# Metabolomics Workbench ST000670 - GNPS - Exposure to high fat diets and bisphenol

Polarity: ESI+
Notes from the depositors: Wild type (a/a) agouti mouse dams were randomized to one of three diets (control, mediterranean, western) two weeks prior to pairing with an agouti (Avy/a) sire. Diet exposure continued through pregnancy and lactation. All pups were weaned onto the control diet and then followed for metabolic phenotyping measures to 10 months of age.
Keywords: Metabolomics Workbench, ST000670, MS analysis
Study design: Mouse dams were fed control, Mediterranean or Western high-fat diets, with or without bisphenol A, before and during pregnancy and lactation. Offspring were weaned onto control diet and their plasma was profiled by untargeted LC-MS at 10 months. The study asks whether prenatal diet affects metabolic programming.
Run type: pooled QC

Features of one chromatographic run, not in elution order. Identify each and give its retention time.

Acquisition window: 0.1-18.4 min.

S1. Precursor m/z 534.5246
252.268	68	C17H34N+
264.268	823	C18H34N+
282.278	106	C18H36NO+
504.513	24
516.513	81	C35H66NO+
534.524	999	C35H68NO2+ (precursor)
Which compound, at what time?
Ion formula C35H68NO2+; adduct and structure open. Class: Sphingolipids. Elutes at 7.1 min.

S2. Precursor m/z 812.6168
86.098	6
125.000	14	C2H6O4P+
184.074	284	C5H15NO4P+
184.961	15
185.070	7
524.371	13	C26H55NO7P+
810.013	50
812.612	999	C46H87NO8P+ (precursor)
Which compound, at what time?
Level 3: PC 38:3 | C46H86NO8P | [M+H]+. Elutes at 7.2 min.

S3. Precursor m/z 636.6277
250.252	27
252.268	31
264.269	386	C18H34N+
282.280	55	C18H36NO+
588.609	24
600.607	97	C41H78NO+
606.616	39
618.618	999	C41H80NO2+
624.628	40
636.628	218	C41H82NO3+ (precursor)
Annotation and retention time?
Fragments are those of a ceramide. Mass fits Cer 18:1;O2/23:0, C41H81NO3, as [M+H]+. Elutes at 8.7 min.

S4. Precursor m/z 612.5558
313.274	414	C19H37O3+
339.290	393	C21H39O3+
577.517	999	C37H69O4+
595.528	51	C37H71O5+
612.555	222	C37H74NO5+ (precursor)
Identity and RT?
Head-group and chain ions give diacylglycerol: DG 16:0_18:1, C37H70O5, [M+NH4]+. Elutes at 8.0 min.

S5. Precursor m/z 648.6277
252.268	33
264.269	417	C18H34N+
282.279	62	C18H36NO+
600.606	25
605.550	54
612.606	99	C42H78NO+
630.618	999	C42H80NO2+
648.628	224	C42H82NO3+ (precursor)
Annotation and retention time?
Head-group and chain ions give ceramide: Cer 18:1;O2/24:1, C42H81NO3, [M+H]+. Elutes at 8.5 min.

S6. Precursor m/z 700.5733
252.268	33
264.268	464	C18H34N+
282.279	47	C18H36NO+
490.498	23
502.497	119	C34H64NO+
504.512	26
520.507	477	C34H66NO2+
538.518	67	C34H68NO3+
681.471	114
682.560	999	C40H76NO7+
683.477	93
698.497	45
700.569	391	C40H78NO8+ (precursor)
What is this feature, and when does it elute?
hexosylceramide; HexCer 18:1;O2/16:0; C40H77NO8; [M+H]+. Elutes at 6.2 min.

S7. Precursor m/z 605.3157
213.163	37	C16H21+
215.143	86	C15H19O+
223.052	152	C11H12O3P+
241.062	52
243.174	41	C17H23O+
271.205	222	C19H27O+
279.114	421
297.125	93
335.176	368
343.086	71
361.096	43
493.189	81
549.252	109
605.312	999	C33H51O6P2+ (precursor)
Annotation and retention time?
Tentative: Bis (2,4-di-tert-butylphenyl) pentaerythritol diphosphite (C33H50O6P2, [M+H]+), CC(C)(C)c1cc(C(C)(C)C)ccc1OP1OCC2(CO1)COP(Oc1ccc(C(C)(C)C)cc1C(C)(C)C)OC2, or a close isomer. Elutes at 7.3 min.

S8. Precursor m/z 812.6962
184.073	258	C9H12O4+•
264.268	270	C18H34N+
282.279	22
529.461	32
614.622	122	C42H80NO+
616.639	21
632.632	444	C42H82NO2+
650.642	67	C42H84NO3+
671.630	56	C45H83O3+
794.685	999	C48H92NO7+
Annotation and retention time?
Ion C48H94NO8+, likely [M+H]+ of C48H93NO8; structure open. Class: Sphingolipids. Elutes at 8.5 min.

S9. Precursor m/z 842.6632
184.073	191	C5H15NO4P+
185.077	7
250.254	7
264.267	26	C18H34N+
600.605	17	C41H78NO+
618.616	59	C41H80NO2+
636.634	5
780.669	123
784.584	13	C44H83NO8P+
798.654	86
842.662	999	C48H93NO8P+ (precursor)
What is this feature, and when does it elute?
Lipid: PC 40:2 (C48H92NO8P, [M+H]+). Elutes at 8.2 min.

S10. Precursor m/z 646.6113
250.254	23
262.252	255	C18H32N+
264.267	189	C18H34N+
280.263	38
282.278	23
598.590	26
603.532	407
610.589	94	C42H76NO+
628.600	999	C42H78NO2+
646.609	315	C42H80NO3+ (precursor)
What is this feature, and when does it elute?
Ion C42H80NO3+, likely [M+H]+ of C42H79NO3; structure open. Class: Sphingolipids. Elutes at 8.2 min.

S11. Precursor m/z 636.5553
263.237	32
337.275	599	C21H37O3+
339.290	688	C21H39O3+
601.519	999	C39H69O4+
615.495	145
619.530	248	C39H71O5+
636.556	604	C39H74NO5+ (precursor)
Which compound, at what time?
Lipid: DG 18:1_18:2 (C39H70O5, [M+NH4]+). Elutes at 7.7 min.

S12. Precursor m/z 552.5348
252.269	130	C17H34N+
264.269	999	C18H34N+
270.279	28
282.280	201	C18H36NO+
504.514	55	C34H66NO+
516.514	180	C35H66NO+
534.522	681	C35H68NO2+
552.534	178	C35H70NO3+ (precursor)
Which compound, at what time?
Lipid: Cer 18:1;O2/17:0 (C35H69NO3, [M+H]+). Elutes at 7.2 min.

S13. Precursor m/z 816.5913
184.073	249	C5H15NO4P+
550.328	7
651.533	8
758.566	84	C46H79O6P+•
792.584	196
808.577	6
813.976	7
816.588	999	C48H83NO7P+ (precursor)
Annotation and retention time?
Level 3: PC O-40:8 | C48H82NO7P | [M+H]+. Elutes at 6.6 min.

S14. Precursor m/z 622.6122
236.237	34
252.268	33
264.269	388	C18H34N+
282.279	57	C18H36NO+
574.590	24
586.592	99	C40H76NO+
604.602	999	C40H78NO2+
619.525	24
622.613	217	C40H80NO3+ (precursor)
Annotation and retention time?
Fragments are those of a ceramide. Mass fits Cer 18:1;O2/22:0, C40H79NO3, as [M+H]+. Elutes at 8.5 min.

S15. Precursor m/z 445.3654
69.071	34
139.075	172	C8H11O2+
149.133	34	C11H17+
163.147	29
165.090	56
193.085	55	C11H13O3+
203.132	27
289.288	108	C21H37+
307.299	126	C21H39O+
409.345	27	C29H45O+
417.369	62
427.354	97
428.359	42
445.366	999	C29H49O3+ (precursor)
Annotation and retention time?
Ion formula C29H49O3+; adduct and structure open. Elutes at 6.0 min.

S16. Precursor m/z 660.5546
203.180	34
265.252	24
269.227	60	C20H29+
287.237	130	C20H31O+
313.273	27
337.274	373	C21H37O3+
339.290	999	C21H39O3+
361.274	89	C23H37O3+
601.518	529	C39H69O4+
619.528	65	C39H71O5+
625.519	632	C41H69O4+
636.559	80
643.528	459	C41H71O5+
660.556	631	C41H74NO5+ (precursor)
Identity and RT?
[M+NH4]+ of DG 38:5, C41H70O5 (rule-based lipid annotation). Elutes at 7.7 min.

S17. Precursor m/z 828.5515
184.073	19
623.502	13
645.483	129
769.476	146	C43H71NaO8P+
770.567	8
806.568	6
809.580	44
825.902	7
828.550	999	C46H80NNaO8P+ (precursor)
Which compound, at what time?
Ion C46H80NNaO8P+, likely [M+Na]+ of C46H80NO8P; structure open. Class: Glycerophospholipids. Elutes at 6.2 min.

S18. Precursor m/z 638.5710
265.253	24
339.290	999	C21H39O3+
603.534	987	C39H71O4+
621.543	88	C39H73O5+
638.571	374	C39H76NO5+ (precursor)
Annotation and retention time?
Lipid: DG 18:1_18:1 (C39H72O5, [M+NH4]+). Elutes at 8.1 min.

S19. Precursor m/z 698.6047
147.117	21
161.132	26
277.217	27
295.228	82	C18H31O3+
369.353	999	C27H45+
663.572	102	C45H75O3+
680.591	32
698.609	505	C45H80NO4+ (precursor)
Annotation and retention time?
Ion C45H80NO4+, likely [M+NH4]+ of C45H76O4; structure open. Class: Steroids and steroid derivatives. Elutes at 8.6 min.

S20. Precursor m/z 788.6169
86.098	9
125.000	20	C2H6O4P+
184.073	323	C5H15NO4P+
184.850	9
184.864	9
184.960	20
185.071	22
185.168	9
186.077	7
387.290	7
524.369	16	C26H55NO7P+
778.572	15
786.089	60
788.610	999	C44H87NO8P+ (precursor)
What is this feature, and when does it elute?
Level 3: PC 36:1 | C44H86NO8P | [M+H]+. Elutes at 7.4 min.
